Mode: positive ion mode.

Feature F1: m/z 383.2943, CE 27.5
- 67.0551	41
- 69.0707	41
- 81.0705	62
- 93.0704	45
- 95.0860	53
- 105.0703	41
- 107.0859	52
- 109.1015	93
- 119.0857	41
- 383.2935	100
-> Level 3: related to the [M+H-H2O]+ ion of enoxolone, CC1(C(=O)O)CCC2(C)CCC3(C)C(=CC(=O)C4C5(C)CCC(O)C(C)(C)C5CCC43C)C2C1, with -C4H6O (-70.0419 Da). That gives C26H39O2+.
Peaks: 67.0551: C5H7+; 69.0707: C5H9+; 81.0705: C6H9+; 93.0704: C7H9+; 95.0860: C7H11+; 105.0703: C8H9+; 107.0859: C8H11+; 109.1015: C8H13+; 119.0857: C9H11+; 383.2935: precursor

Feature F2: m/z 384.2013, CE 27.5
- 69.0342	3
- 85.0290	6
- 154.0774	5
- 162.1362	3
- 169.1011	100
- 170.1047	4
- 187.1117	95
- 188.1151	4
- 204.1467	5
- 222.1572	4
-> Likely formula C19H26O7 ([M+NH4]+, ion C19H30NO7+).
Peaks: 85.0290: C4H5O2+; 169.1011: C13H13+; 187.1117: C13H15O+

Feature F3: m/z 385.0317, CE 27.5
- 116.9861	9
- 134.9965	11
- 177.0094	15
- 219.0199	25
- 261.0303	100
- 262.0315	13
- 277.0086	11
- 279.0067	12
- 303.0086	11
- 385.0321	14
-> No annotation.

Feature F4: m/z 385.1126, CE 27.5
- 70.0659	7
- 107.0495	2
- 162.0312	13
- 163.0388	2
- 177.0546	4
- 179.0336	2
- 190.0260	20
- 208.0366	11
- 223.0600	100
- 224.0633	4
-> Level 4: C17H20O10 | [M+H]+.
Peaks: 162.0312: C9H6O3+•; 190.0260: C10H6O4+•; 208.0366: C10H8O5+•; 223.0600: C11H11O5+

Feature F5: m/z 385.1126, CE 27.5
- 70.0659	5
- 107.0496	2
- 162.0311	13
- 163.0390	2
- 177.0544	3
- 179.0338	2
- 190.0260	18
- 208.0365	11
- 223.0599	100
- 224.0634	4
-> [M+H]+ of 6,7-dimethoxy-8-[(2S,3R,4S,5S,6R)-3,4,5-trihydroxy-6-(hydroxymethyl)oxan-2-yl]oxychromen-2-one (C17H20O10); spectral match. C1(O)C(O)C(CO)OC(Oc2c(OC)c(OC)cc3ccc(=O)oc23)C1O No standard was run, so an isomer is possible. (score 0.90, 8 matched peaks).
Peaks: 107.0496: C7H7O+; 162.0311: C9H6O3+•; 163.0390: C9H7O3+; 179.0338: C9H7O4+; 190.0260: C10H6O4+•; 208.0365: C10H8O5+•; 223.0599: C11H11O5+

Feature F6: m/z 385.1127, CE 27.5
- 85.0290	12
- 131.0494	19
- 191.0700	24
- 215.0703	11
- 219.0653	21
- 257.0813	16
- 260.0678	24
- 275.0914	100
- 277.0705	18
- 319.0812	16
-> Tentative composition C17H21O10+.
Peaks: 85.0290: C4H5O2+; 131.0494: C9H7O+; 191.0700: C11H11O3+; 215.0703: C13H11O3+; 219.0653: C12H11O4+; 257.0813: C15H13O4+; 260.0678: C14H12O5+•; 275.0914: C15H15O5+; 277.0705: C14H13O6+; 319.0812: C16H15O7+ loss of CH6O3

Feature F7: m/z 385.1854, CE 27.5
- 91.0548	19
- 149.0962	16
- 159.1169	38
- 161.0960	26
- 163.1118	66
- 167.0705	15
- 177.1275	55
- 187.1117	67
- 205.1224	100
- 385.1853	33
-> Likely formula C19H28O8 ([M+H]+, ion C19H29O8+).
Peaks: 91.0548: C7H7+; 149.0962: C10H13O+; 159.1169: C12H15+; 161.0960: C11H13O+; 163.1118: C11H15O+; 167.0705: C9H11O3+; 177.1275: C12H17O+; 187.1117: C13H15O+; 205.1224: C13H17O2+; 385.1853: precursor

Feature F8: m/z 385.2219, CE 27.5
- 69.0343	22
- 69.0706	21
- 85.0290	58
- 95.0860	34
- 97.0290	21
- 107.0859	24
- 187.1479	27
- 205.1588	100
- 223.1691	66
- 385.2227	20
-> Level 3: related to the [M+H]+ ion of 3,5,5-Trimethyl-4-[3-(beta-D-glucopyranosyloxy)butyl]-2-cyclohexene-1-one, CC1=CC(=O)CC(C)(C)C1CCC(C)OC1OC(CO)C(O)C(O)C1O, with +C (+12.0000 Da). Ion C20H33O7+, neutral C20H32O7. Treat the relationship as a lead only.
Peaks: 69.0343: C4H5O+; 69.0706: C5H9+; 85.0290: C4H5O2+; 95.0860: C7H11+; 97.0290: C5H5O2+; 107.0859: C8H11+; 187.1479: C14H19+; 205.1588: C14H21O+; 223.1691: C14H23O2+; 385.2227: precursor

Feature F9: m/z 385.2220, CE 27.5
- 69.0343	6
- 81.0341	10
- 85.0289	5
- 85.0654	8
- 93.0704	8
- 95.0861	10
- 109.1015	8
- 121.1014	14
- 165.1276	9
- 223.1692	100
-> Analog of Megastigm-5-en-4-one 9-glucoside (CC1=C(CCC(C)OC2OC(CO)C(O)C(O)C2O)C(C)(C)CCC1=O); mass difference +12.0000, +C. Ion C20H33O7+, neutral C20H32O7. The formula is firmer than the structure.
Peaks: 69.0343: C4H5O+; 81.0341: C5H5O+; 85.0289: C4H5O2+; 85.0654: C5H9O+; 93.0704: C7H9+; 95.0861: C7H11+; 109.1015: C8H13+; 121.1014: C9H13+; 165.1276: C11H17O+; 223.1692: C14H23O2+

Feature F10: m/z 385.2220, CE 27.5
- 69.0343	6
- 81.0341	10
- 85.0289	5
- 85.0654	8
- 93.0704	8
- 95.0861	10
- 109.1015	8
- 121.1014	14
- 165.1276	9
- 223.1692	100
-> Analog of Megastigm-5-en-4-one 9-glucoside (CC1=C(CCC(C)OC2OC(CO)C(O)C(O)C2O)C(C)(C)CCC1=O); mass difference +12.0000, +C. That gives C20H32O7 ([M+H]+). The formula is firmer than the structure.
Peaks: 69.0343: C4H5O+; 81.0341: C5H5O+; 85.0289: C4H5O2+; 85.0654: C5H9O+; 93.0704: C7H9+; 95.0861: C7H11+; 109.1015: C8H13+; 121.1014: C9H13+; 165.1276: C11H17O+; 223.1692: C14H23O2+

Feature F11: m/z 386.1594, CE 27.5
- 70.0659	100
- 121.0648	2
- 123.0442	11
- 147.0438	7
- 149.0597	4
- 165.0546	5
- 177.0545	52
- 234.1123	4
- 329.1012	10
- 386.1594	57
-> No confident match or formula.

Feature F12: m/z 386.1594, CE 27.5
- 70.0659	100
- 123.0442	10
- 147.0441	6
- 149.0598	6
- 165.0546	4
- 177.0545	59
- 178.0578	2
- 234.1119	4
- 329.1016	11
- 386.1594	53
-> Not annotated.

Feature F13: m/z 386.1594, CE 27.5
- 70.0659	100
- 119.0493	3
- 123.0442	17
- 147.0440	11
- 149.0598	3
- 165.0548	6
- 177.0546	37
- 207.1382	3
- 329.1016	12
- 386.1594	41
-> Unassigned.

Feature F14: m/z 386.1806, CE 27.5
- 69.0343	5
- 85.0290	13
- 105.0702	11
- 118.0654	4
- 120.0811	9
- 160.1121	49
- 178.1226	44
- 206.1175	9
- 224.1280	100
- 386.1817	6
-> Likely formula C18H27NO8 ([M+H]+, ion C18H28NO8+).
Possible structures for C18H27NO8 [M+H]+ (probability): CC(CNC(Cc1ccccc1)C(=O)O)OC1OC(CO)C(O)C(O)C1O (in silico), p=21%; something else, p=79%
Peaks: 69.0343: C4H5O+; 85.0290: C4H5O2+; 105.0702: C8H9+; 120.0811: C8H10N+; 160.1121: C11H14N+; 178.1226: C11H16NO+; 206.1175: C12H16NO2+; 224.1280: C12H18NO3+; 386.1817: precursor

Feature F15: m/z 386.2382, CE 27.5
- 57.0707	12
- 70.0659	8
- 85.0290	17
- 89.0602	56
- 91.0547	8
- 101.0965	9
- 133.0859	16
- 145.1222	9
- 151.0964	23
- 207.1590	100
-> Likely formula C16H32O9 ([M+NH4]+, ion C16H36NO9+). Class: Organooxygen compounds.
Possible structures for C16H32O9 [M+NH4]+ (probability): CCCCOCCOCCOCCOC1OC(CO)C(O)C(O)C1O (in silico), p=22%; something else, p=78%
Peaks: 57.0707: C4H9+; 85.0290: C4H5O2+; 89.0602: C4H9O2+; 91.0547: C7H7+; 101.0965: C6H13O+; 133.0859: C6H13O3+; 145.1222: C8H17O2+; 151.0964: C6H15O4+; 207.1590: C10H23O4+

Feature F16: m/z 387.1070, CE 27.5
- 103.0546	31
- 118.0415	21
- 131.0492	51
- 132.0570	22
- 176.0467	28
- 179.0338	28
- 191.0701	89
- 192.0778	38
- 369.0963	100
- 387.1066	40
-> Moluccanin, C20H18O8, [M+H]+, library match (level 2). SMILES c1(C2Oc3cc4oc(=O)ccc4cc3OC2CO)cc(OC)c(O)c(OC)c1.
Peaks: 103.0546: C8H7+; 118.0415: C8H6O+•; 131.0492: C9H7O+; 132.0570: C9H8O+•; 176.0467: C10H8O3+•; 179.0338: C9H7O4+; 191.0701: C11H11O3+; 192.0778: C11H12O3+•; 369.0963: C20H17O7+ loss of H2O; 387.1066: precursor

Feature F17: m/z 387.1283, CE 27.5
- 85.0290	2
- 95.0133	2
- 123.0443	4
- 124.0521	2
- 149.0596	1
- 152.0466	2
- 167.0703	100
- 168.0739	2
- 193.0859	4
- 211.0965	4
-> The ion is C17H23O10+.
Peaks: 123.0443: C7H7O2+; 167.0703: C9H11O3+; 193.0859: C11H13O3+

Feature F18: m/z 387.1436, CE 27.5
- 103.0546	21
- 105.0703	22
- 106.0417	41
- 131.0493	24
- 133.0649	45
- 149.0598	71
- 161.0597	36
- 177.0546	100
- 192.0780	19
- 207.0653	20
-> The ion is C21H23O7+.
Peaks: 103.0546: C8H7+; 105.0703: C8H9+; 106.0417: C7H6O+•; 131.0493: C9H7O+; 133.0649: C9H9O+; 149.0598: C9H9O2+; 161.0597: C10H9O2+; 177.0546: C10H9O3+; 192.0780: C11H12O3+•; 207.0653: C11H11O4+

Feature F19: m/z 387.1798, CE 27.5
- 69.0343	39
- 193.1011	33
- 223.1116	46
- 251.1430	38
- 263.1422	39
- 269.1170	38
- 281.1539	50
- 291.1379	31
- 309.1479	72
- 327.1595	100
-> The ion is C22H27O6+.
Peaks: 69.0343: C4H5O+; 193.1011: C15H13+; 223.1116: C16H15O+; 251.1430: C18H19O+; 269.1170: C17H17O3+; 281.1539: C19H21O2+; 291.1379: C20H19O2+ loss of C2H8O4; 309.1479: C20H21O3+ loss of C2H6O3; 327.1595: C20H23O4+ loss of C2H4O2

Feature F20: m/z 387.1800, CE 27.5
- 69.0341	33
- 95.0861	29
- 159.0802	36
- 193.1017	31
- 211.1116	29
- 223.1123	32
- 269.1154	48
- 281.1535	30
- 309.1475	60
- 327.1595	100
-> The ion is C22H27O6+.
Peaks: 69.0341: C4H5O+; 95.0861: C7H11+; 159.0802: C11H11O+; 193.1017: C15H13+; 211.1116: C15H15O+; 223.1123: C16H15O+; 281.1535: C19H21O2+; 327.1595: C20H23O4+ loss of C2H4O2

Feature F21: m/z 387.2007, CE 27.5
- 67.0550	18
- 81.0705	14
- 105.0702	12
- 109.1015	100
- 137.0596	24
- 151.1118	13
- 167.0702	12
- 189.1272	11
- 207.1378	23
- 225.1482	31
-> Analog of 2-Cyclohexen-1-one, 3-[3-(beta-D-glucopyranosyloxy)butyl]-2,4,4-trimethyl- (CC(CC=C1C(C)C(=O)CCC1(C)C)OC1OC(CO)C(O)C(O)C1O); mass difference +13.9793, +O -H2. Formula C19H30O8, [M+H]+. The link is tentative.
Peaks: 67.0550: C5H7+; 81.0705: C6H9+; 105.0702: C8H9+; 109.1015: C8H13+; 137.0596: C8H9O2+; 151.1118: C10H15O+; 189.1272: C13H17O+; 207.1378: C13H19O2+; 225.1482: C13H21O3+

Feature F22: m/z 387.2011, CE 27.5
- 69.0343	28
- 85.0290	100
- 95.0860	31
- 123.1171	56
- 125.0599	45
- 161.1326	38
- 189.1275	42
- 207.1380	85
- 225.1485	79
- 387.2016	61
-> Likely formula C19H30O8 ([M+H]+, ion C19H31O8+).
Possible structures for C19H30O8 [M+H]+ (probability): CC(=O)C=C(O)C1=C(C)CC(OC2OC(CO)C(O)C(O)C2O)CC1(C)C, p=16%; CC(=O)C=CC12OC1(C)CC(OC1OC(CO)C(O)C(O)C1O)CC2(C)C, p=4%; something else, p=80%
Peaks: 69.0343: C4H5O+; 85.0290: C4H5O2+; 95.0860: C7H11+; 123.1171: C9H15+; 125.0599: C7H9O2+; 161.1326: C12H17+; 189.1275: C13H17O+; 207.1380: C13H19O2+; 225.1485: C13H21O3+; 387.2016: precursor

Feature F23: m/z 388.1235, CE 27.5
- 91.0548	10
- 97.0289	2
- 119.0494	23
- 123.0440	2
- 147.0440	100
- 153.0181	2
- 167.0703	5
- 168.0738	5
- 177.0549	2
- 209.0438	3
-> Likely formula C16H18O10 ([M+NH4]+, ion C16H22NO10+).
Peaks: 91.0548: C7H7+; 119.0494: C8H7O+; 147.0440: C9H7O2+; 167.0703: C9H11O3+

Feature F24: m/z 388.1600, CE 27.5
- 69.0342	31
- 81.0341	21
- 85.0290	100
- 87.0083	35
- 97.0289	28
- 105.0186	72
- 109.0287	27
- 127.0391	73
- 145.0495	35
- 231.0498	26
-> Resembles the [M+NH4]+ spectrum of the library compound (Cc1cc(OC2OC(COC(=O)CC(=O)O)C(O)C(O)C2O)c(C(C)C)cc1O, m/z 432.1864); the precursor differs by -C2H4O. Likely C17H22O9, observed as [M+NH4]+.
Peaks: 69.0342: C4H5O+; 81.0341: C5H5O+; 85.0290: C4H5O2+; 87.0083: C3H3O3+; 97.0289: C5H5O2+; 105.0186: C3H5O4+; 109.0287: C6H5O2+; 127.0391: C6H7O3+; 145.0495: C6H9O4+; 231.0498: C9H11O7+

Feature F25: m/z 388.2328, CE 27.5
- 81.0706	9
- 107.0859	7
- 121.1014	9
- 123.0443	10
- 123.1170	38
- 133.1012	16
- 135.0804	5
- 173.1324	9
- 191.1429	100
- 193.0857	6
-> Likely formula C19H30O7 ([M+NH4]+, ion C19H34NO7+).
Peaks: 81.0706: C6H9+; 107.0859: C8H11+; 121.1014: C9H13+; 123.0443: C7H7O2+; 123.1170: C9H15+; 133.1012: C10H13+; 135.0804: C9H11O+; 173.1324: C13H17+; 191.1429: C13H19O+; 193.0857: C11H13O3+

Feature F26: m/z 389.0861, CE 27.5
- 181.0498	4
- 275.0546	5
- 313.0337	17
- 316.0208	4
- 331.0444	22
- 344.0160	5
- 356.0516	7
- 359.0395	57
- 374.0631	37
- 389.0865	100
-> Likely formula C19H16O9 ([M+H]+, ion C19H17O9+).
Possible structures for C19H16O9 [M+H]+ (probability): COc1cc2c(=O)oc3c(OC)c(OC)c(OC)c4c(=O)oc(c1OC)c2c34, p=10%; something else, p=90%
Peaks: 181.0498: C9H9O4+; 275.0546: C14H11O6+; 313.0337: C16H9O7+ loss of C3H8O2; 331.0444: C16H11O8+ loss of C3H6O; 359.0395: C17H11O9+ loss of C2H6; 374.0631: C18H14O9+•; 389.0865: precursor

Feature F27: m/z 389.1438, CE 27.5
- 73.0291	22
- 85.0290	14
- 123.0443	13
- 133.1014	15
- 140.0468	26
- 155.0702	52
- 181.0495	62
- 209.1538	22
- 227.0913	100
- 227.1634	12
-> Likely formula C17H24O10 ([M+H]+, ion C17H25O10+).
Possible structures for C17H24O10 [M+H]+ (probability): COc1cc(C(=O)CCOC2OC(CO)C(O)C(O)C2O)cc(OC)c1O, p=43%; something else, p=57%
Peaks: 73.0291: C3H5O2+; 85.0290: C4H5O2+; 123.0443: C7H7O2+; 133.1014: C10H13+; 140.0468: C7H8O3+•; 155.0702: C8H11O3+; 181.0495: C9H9O4+; 209.1538: C13H21O2+; 227.0913: C11H15O5+; 227.1634: C13H23O3+

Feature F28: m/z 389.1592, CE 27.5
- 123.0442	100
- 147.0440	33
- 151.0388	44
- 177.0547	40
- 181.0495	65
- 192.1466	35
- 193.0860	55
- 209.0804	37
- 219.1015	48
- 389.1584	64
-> The ion is C21H25O7+.
Peaks: 123.0442: C7H7O2+; 147.0440: C9H7O2+; 151.0388: C8H7O3+; 177.0547: C10H9O3+; 181.0495: C9H9O4+; 193.0860: C11H13O3+; 209.0804: C11H13O4+; 219.1015: C13H15O3+; 389.1584: precursor

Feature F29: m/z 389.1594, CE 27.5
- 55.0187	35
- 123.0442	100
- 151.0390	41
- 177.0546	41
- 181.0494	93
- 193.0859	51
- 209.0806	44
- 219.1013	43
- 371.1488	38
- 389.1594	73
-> The ion is C21H25O7+.
Peaks: 55.0187: C3H3O+; 123.0442: C7H7O2+; 151.0390: C8H7O3+; 177.0546: C10H9O3+; 181.0494: C9H9O4+; 193.0859: C11H13O3+; 209.0806: C11H13O4+; 219.1013: C13H15O3+; 371.1488: C21H23O6+ loss of H2O; 389.1594: precursor

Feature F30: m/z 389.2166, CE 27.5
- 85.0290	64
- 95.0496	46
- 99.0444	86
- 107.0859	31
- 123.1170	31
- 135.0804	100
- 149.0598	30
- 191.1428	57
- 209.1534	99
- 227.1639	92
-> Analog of 3,5,5-Trimethyl-4-[3-(beta-D-glucopyranosyloxy)butyl]-2-cyclohexene-1-one (CC1=CC(=O)CC(C)(C)C1CCC(C)OC1OC(CO)C(O)C(O)C1O); mass difference +15.9949, +O. That gives C19H32O8 ([M+H]+). Treat the relationship as a lead only.
Peaks: 85.0290: C4H5O2+; 95.0496: C6H7O+; 99.0444: C5H7O2+; 107.0859: C8H11+; 123.1170: C9H15+; 135.0804: C9H11O+; 191.1428: C13H19O+; 209.1534: C13H21O2+; 227.1639: C13H23O3+

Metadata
Study organism: Vernicia fordii
Acquired on: Q Exactive
Study: Reference metabolome of Vernicia fordii, several tissues, redundant spectra removed
